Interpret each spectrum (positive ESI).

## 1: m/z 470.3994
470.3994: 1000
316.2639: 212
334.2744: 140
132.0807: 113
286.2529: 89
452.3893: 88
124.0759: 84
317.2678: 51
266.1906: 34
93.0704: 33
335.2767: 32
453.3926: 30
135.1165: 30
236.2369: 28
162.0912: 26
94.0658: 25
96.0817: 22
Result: Formula C31H51NO2 ([M+H]+), rings plus double bonds: 7. No structure assigned. Elutes at 18.0 min.
Peaks: 93.0704: C7H9+ | 94.0658: C6H8N+ | 124.0759: C7H10NO+ | 132.0807: C9H10N+ | 162.0912: C10H12NO+ | 236.2369: C16H30N+ | 286.2529: C20H32N+ (loss of C11H20O2) | 316.2639: C21H34NO+ (loss of C10H18O) | 334.2744: C21H36NO2+ (loss of C10H16) | 452.3893: C31H50NO+ (loss of H2O) | 470.3994: C31H52NO2+ precursor

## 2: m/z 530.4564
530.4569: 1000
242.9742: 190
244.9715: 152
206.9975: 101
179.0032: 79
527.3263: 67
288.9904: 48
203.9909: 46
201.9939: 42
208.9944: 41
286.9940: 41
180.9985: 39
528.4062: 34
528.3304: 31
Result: Unassigned. Elutes at 18.0 min.

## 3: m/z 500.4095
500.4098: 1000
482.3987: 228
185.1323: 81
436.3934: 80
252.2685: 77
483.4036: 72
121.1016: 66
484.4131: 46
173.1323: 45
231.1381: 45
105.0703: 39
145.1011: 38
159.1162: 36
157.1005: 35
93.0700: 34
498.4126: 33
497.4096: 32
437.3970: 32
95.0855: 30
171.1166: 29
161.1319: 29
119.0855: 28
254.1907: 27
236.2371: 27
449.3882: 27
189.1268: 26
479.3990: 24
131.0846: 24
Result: Ion formula C32H54NO3+; adduct and structure open. Estimated probability 0.92. Elutes at 18.1 min.
Peaks: 93.0700: C7H9+ | 95.0855: C7H11+ | 105.0703: C8H9+ | 119.0855: C9H11+ | 131.0846: C10H11+ | 145.1011: C11H13+ | 157.1005: C12H13+ | 159.1162: C12H15+ | 161.1319: C12H17+ | 171.1166: C13H15+ | 173.1323: C13H17+ | 185.1323: C14H17+ | 189.1268: C13H17O+ | 231.1381: C15H19O2+ | 236.2371: C16H30N+ | 252.2685: C17H34N+ | 254.1907: C18H24N+ | 436.3934: C31H50N+ (loss of CH2O2 + H2O) | 482.3987: C32H52NO2+ (loss of H2O) | 500.4098: C32H54NO3+ precursor

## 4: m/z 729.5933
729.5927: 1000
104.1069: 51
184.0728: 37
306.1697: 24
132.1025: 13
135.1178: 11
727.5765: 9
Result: Level 3: SM 36:2;O2 | C41H81N2O6P | [M+H]+. Elutes at 18.2 min.
Peaks: 104.1069: C5H14NO+ | 132.1025: C6H14NO2+ | 184.0728: C5H15NO4P+ | 729.5927: C41H82N2O6P+ precursor

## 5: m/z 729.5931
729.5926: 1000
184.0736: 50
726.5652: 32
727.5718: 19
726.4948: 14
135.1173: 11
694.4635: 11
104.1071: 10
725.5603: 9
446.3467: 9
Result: [M+H]+ of SM 36:2;O2, C41H81N2O6P (rule-based lipid annotation). Elutes at 18.2 min.
Peaks: 104.1071: C5H14NO+ | 184.0736: C5H15NO4P+ | 729.5926: C41H82N2O6P+ precursor

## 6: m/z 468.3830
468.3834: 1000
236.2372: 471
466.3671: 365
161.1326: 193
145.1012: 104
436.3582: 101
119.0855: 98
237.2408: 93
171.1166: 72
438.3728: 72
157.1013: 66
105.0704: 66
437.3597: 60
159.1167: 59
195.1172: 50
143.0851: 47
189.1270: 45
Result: Best ion formula, uncertain: C31H50NO2+. Another ion of the same compound would help confirm this. Estimated probability 0.71. Elutes at 18.6 min.
Peaks: 105.0704: C8H9+ | 119.0855: C9H11+ | 143.0851: C11H11+ | 145.1012: C11H13+ | 157.1013: C12H13+ | 159.1167: C12H15+ | 161.1326: C12H17+ | 171.1166: C13H15+ | 189.1270: C13H17O+ | 195.1172: C15H15+ | 236.2372: C16H30N+ | 436.3582: C30H46NO+ (loss of CH4O) | 438.3728: C30H48NO+ (loss of CH2O) | 468.3834: C31H50NO2+ precursor

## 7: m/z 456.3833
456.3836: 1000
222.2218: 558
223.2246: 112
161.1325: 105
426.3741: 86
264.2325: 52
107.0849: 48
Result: Ion C30H50NO2+; neutral C30H49NO2, RDBE 7; structure open. Elutes at 18.8 min.
Peaks: 107.0849: C8H11+ | 161.1325: C12H17+ | 222.2218: C15H28N+ | 264.2325: C17H30NO+ (loss of C13H20O) | 426.3741: C29H48NO+ (loss of CH2O) | 456.3836: C30H50NO2+ precursor

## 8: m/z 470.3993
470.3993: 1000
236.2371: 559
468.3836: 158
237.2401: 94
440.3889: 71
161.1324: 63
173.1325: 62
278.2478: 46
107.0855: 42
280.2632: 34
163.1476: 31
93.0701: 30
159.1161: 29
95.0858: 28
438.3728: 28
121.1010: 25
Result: Best formula C31H51NO2 as [M+H]+; not identified further. Elutes at 19.2 min.
Peaks: 93.0701: C7H9+ | 95.0858: C7H11+ | 107.0855: C8H11+ | 159.1161: C12H15+ | 161.1324: C12H17+ | 163.1476: C12H19+ | 173.1325: C13H17+ | 236.2371: C16H30N+ | 278.2478: C18H32NO+ (loss of C13H20O) | 280.2632: C18H34NO+ (loss of C13H18O) | 438.3728: C30H48NO+ (loss of CH4O) | 440.3889: C30H50NO+ (loss of CH2O) | 470.3993: C31H52NO2+ precursor

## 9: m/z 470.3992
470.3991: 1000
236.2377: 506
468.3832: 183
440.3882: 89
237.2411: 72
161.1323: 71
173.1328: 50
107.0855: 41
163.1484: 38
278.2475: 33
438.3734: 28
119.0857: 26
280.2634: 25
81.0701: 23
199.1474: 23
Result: Best formula C31H51NO2 as [M+H]+; not identified further. Elutes at 19.2 min.
Peaks: 81.0701: C6H9+ | 107.0855: C8H11+ | 119.0857: C9H11+ | 161.1323: C12H17+ | 163.1484: C12H19+ | 173.1328: C13H17+ | 199.1474: C15H19+ | 236.2377: C16H30N+ | 278.2475: C18H32NO+ (loss of C13H20O) | 280.2634: C18H34NO+ (loss of C13H18O) | 438.3734: C30H48NO+ (loss of CH4O) | 440.3882: C30H50NO+ (loss of CH2O) | 470.3991: C31H52NO2+ precursor

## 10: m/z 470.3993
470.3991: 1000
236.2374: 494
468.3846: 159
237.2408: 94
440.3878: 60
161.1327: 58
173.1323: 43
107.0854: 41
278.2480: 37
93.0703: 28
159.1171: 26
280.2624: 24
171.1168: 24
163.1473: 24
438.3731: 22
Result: C31H52NO2+ fits the precursor and fragments; [M+H]+ of C31H51NO2. Structure not assigned. Elutes at 19.3 min.
Peaks: 93.0703: C7H9+ | 107.0854: C8H11+ | 159.1171: C12H15+ | 161.1327: C12H17+ | 163.1473: C12H19+ | 171.1168: C13H15+ | 173.1323: C13H17+ | 236.2374: C16H30N+ | 278.2480: C18H32NO+ (loss of C13H20O) | 280.2624: C18H34NO+ (loss of C13H18O) | 438.3731: C30H48NO+ (loss of CH4O) | 440.3878: C30H50NO+ (loss of CH2O) | 470.3991: C31H52NO2+ precursor

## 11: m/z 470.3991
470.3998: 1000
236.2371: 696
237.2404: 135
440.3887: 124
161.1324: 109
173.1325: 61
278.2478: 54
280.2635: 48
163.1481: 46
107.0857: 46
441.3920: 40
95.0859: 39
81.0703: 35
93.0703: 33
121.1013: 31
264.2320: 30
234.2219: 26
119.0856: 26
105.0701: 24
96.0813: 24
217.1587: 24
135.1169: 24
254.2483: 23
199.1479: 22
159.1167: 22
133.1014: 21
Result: Level 4: C31H51NO2 | [M+H]+. Elutes at 19.5 min.
Peaks: 81.0703: C6H9+ | 93.0703: C7H9+ | 95.0859: C7H11+ | 107.0857: C8H11+ | 161.1324: C12H17+ | 163.1481: C12H19+ | 173.1325: C13H17+ | 236.2371: C16H30N+ | 264.2320: C17H30NO+ | 278.2478: C18H32NO+ (loss of C13H20O) | 280.2635: C18H34NO+ (loss of C13H18O) | 440.3887: C30H50NO+ (loss of CH2O) | 470.3998: C31H52NO2+ precursor

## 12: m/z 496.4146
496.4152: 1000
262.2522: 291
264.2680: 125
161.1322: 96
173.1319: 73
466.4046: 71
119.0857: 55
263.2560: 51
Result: The ion is best explained as C33H54NO2+. Elutes at 19.6 min.
Peaks: 119.0857: C9H11+ | 161.1322: C12H17+ | 173.1319: C13H17+ | 262.2522: C18H32N+ | 264.2680: C18H34N+ | 466.4046: C32H52NO+ (loss of CH2O) | 496.4152: C33H54NO2+ precursor

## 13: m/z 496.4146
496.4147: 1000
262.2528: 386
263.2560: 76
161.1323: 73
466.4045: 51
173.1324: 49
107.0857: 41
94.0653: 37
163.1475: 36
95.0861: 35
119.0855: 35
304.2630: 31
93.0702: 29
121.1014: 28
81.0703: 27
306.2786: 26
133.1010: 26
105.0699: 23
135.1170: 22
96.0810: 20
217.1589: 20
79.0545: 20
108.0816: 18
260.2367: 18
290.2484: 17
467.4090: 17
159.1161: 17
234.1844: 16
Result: The ion is best explained as C33H54NO2+. Elutes at 19.7 min.
Peaks: 79.0545: C6H7+ | 81.0703: C6H9+ | 93.0702: C7H9+ | 94.0653: C6H8N+ | 95.0861: C7H11+ | 96.0810: C6H10N+ | 105.0699: C8H9+ | 107.0857: C8H11+ | 108.0816: C7H10N+ | 119.0855: C9H11+ | 133.1010: C10H13+ | 159.1161: C12H15+ | 161.1323: C12H17+ | 163.1475: C12H19+ | 173.1324: C13H17+ | 217.1589: C15H21O+ | 234.1844: C15H24NO+ | 260.2367: C18H30N+ | 262.2528: C18H32N+ | 290.2484: C19H32NO+ | 304.2630: C20H34NO+ (loss of C13H20O) | 306.2786: C20H36NO+ (loss of C13H18O) | 466.4045: C32H52NO+ (loss of CH2O) | 496.4147: C33H54NO2+ precursor

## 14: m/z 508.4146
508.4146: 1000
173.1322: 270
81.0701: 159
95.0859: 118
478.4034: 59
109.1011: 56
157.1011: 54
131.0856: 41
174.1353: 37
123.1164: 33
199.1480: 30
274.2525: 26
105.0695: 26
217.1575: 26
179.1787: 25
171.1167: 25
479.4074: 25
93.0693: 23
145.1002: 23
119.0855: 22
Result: Formula only (level 4): ion C34H54NO2+; adduct uncertain. Elutes at 19.7 min.
Peaks: 81.0701: C6H9+ | 93.0693: C7H9+ | 95.0859: C7H11+ | 105.0695: C8H9+ | 109.1011: C8H13+ | 119.0855: C9H11+ | 123.1164: C9H15+ | 131.0856: C10H11+ | 145.1002: C11H13+ | 157.1011: C12H13+ | 171.1167: C13H15+ | 173.1322: C13H17+ | 179.1787: C13H23+ | 199.1480: C15H19+ | 217.1575: C15H21O+ | 274.2525: C19H32N+ | 478.4034: C33H52NO+ (loss of CH2O) | 508.4146: C34H54NO2+ precursor

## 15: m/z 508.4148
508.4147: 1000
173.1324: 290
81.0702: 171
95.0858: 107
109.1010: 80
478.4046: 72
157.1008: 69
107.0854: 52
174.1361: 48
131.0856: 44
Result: The ion is best explained as C34H54NO2+. Elutes at 19.8 min.
Peaks: 81.0702: C6H9+ | 95.0858: C7H11+ | 107.0854: C8H11+ | 109.1010: C8H13+ | 131.0856: C10H11+ | 157.1008: C12H13+ | 173.1324: C13H17+ | 478.4046: C33H52NO+ (loss of CH2O) | 508.4147: C34H54NO2+ precursor

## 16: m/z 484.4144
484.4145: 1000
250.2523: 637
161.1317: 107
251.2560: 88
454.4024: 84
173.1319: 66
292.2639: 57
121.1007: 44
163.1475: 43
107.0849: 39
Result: Ion C32H54NO2+; neutral C32H53NO2, RDBE 7; structure open. Elutes at 19.9 min.
Peaks: 107.0849: C8H11+ | 161.1317: C12H17+ | 163.1475: C12H19+ | 173.1319: C13H17+ | 250.2523: C17H32N+ | 292.2639: C19H34NO+ (loss of C13H20O) | 454.4024: C31H52NO+ (loss of CH2O) | 484.4145: C32H54NO2+ precursor

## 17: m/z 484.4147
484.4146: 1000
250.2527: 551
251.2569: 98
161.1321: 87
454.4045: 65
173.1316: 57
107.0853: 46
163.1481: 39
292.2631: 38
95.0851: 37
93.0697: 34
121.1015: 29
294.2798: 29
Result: Level 4: C32H53NO2 | [M+H]+. Elutes at 19.9 min.
Peaks: 93.0697: C7H9+ | 95.0851: C7H11+ | 107.0853: C8H11+ | 161.1321: C12H17+ | 163.1481: C12H19+ | 173.1316: C13H17+ | 250.2527: C17H32N+ | 292.2631: C19H34NO+ (loss of C13H20O) | 294.2798: C19H36NO+ (loss of C13H18O) | 454.4045: C31H52NO+ (loss of CH2O) | 484.4146: C32H54NO2+ precursor

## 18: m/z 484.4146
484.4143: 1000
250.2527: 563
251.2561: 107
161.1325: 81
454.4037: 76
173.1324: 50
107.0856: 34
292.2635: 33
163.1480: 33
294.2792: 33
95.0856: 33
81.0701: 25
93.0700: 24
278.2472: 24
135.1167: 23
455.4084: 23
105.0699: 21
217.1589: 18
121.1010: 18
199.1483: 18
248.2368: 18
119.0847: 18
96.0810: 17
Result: Level 4: C32H53NO2 | [M+H]+. Elutes at 20.0 min.
Peaks: 81.0701: C6H9+ | 93.0700: C7H9+ | 95.0856: C7H11+ | 107.0856: C8H11+ | 161.1325: C12H17+ | 163.1480: C12H19+ | 173.1324: C13H17+ | 250.2527: C17H32N+ | 278.2472: C18H32NO+ | 292.2635: C19H34NO+ (loss of C13H20O) | 294.2792: C19H36NO+ (loss of C13H18O) | 454.4037: C31H52NO+ (loss of CH2O) | 484.4143: C32H54NO2+ precursor

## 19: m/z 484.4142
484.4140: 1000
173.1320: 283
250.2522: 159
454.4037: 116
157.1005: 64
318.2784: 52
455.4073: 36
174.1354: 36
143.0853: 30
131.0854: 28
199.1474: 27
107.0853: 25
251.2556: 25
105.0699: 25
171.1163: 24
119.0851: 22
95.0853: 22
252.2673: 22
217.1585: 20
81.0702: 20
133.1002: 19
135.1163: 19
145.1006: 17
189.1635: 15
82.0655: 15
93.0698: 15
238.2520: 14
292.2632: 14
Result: Formula only (level 4): C32H53NO2, [M+H]+. Elutes at 20.5 min.
Peaks: 81.0702: C6H9+ | 82.0655: C5H8N+ | 93.0698: C7H9+ | 95.0853: C7H11+ | 105.0699: C8H9+ | 107.0853: C8H11+ | 119.0851: C9H11+ | 131.0854: C10H11+ | 133.1002: C10H13+ | 143.0853: C11H11+ | 145.1006: C11H13+ | 157.1005: C12H13+ | 171.1163: C13H15+ | 173.1320: C13H17+ | 189.1635: C14H21+ | 199.1474: C15H19+ | 217.1585: C15H21O+ | 238.2520: C16H32N+ | 250.2522: C17H32N+ | 252.2673: C17H34N+ | 292.2632: C19H34NO+ (loss of C13H20O) | 318.2784: C21H36NO+ (loss of C11H18O) | 454.4037: C31H52NO+ (loss of CH2O) | 484.4140: C32H54NO2+ precursor

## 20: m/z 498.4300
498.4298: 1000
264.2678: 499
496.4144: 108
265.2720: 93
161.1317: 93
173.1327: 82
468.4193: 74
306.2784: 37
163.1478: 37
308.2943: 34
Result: Best formula C33H55NO2 as [M+H]+; not identified further. Elutes at 20.5 min.
Peaks: 161.1317: C12H17+ | 163.1478: C12H19+ | 173.1327: C13H17+ | 264.2678: C18H34N+ | 306.2784: C20H36NO+ (loss of C13H20O) | 308.2943: C20H38NO+ (loss of C13H18O) | 468.4193: C32H54NO+ (loss of CH2O) | 498.4298: C33H56NO2+ precursor

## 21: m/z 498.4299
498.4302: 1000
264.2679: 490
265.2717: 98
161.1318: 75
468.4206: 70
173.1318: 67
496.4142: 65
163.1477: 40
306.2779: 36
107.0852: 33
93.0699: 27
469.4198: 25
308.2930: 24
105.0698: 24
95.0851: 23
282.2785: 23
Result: Level 4: C33H55NO2 | [M+H]+. Elutes at 20.6 min.
Peaks: 93.0699: C7H9+ | 95.0851: C7H11+ | 105.0698: C8H9+ | 107.0852: C8H11+ | 161.1318: C12H17+ | 163.1477: C12H19+ | 173.1318: C13H17+ | 264.2679: C18H34N+ | 282.2785: C18H36NO+ | 306.2779: C20H36NO+ (loss of C13H20O) | 308.2930: C20H38NO+ (loss of C13H18O) | 468.4206: C32H54NO+ (loss of CH2O) | 498.4302: C33H56NO2+ precursor

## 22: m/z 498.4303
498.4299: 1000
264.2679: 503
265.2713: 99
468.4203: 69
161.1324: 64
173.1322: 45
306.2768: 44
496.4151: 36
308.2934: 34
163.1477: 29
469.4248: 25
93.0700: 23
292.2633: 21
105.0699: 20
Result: Formula C33H55NO2 ([M+H]+), rings plus double bonds: 7. No structure assigned. Elutes at 20.6 min.
Peaks: 93.0700: C7H9+ | 161.1324: C12H17+ | 163.1477: C12H19+ | 173.1322: C13H17+ | 264.2679: C18H34N+ | 292.2633: C19H34NO+ | 308.2934: C20H38NO+ (loss of C13H18O) | 468.4203: C32H54NO+ (loss of CH2O) | 498.4299: C33H56NO2+ precursor

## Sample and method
Sample origin: Dysidea (sponge)
Material: frozen sponge tissue
Setting: Solomon Islands
Method: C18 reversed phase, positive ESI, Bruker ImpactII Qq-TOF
Extract: dichloromethane-methanol (1:1)
Data set: Mass spec data for marine sponges of disparate phylogeny
MassIVE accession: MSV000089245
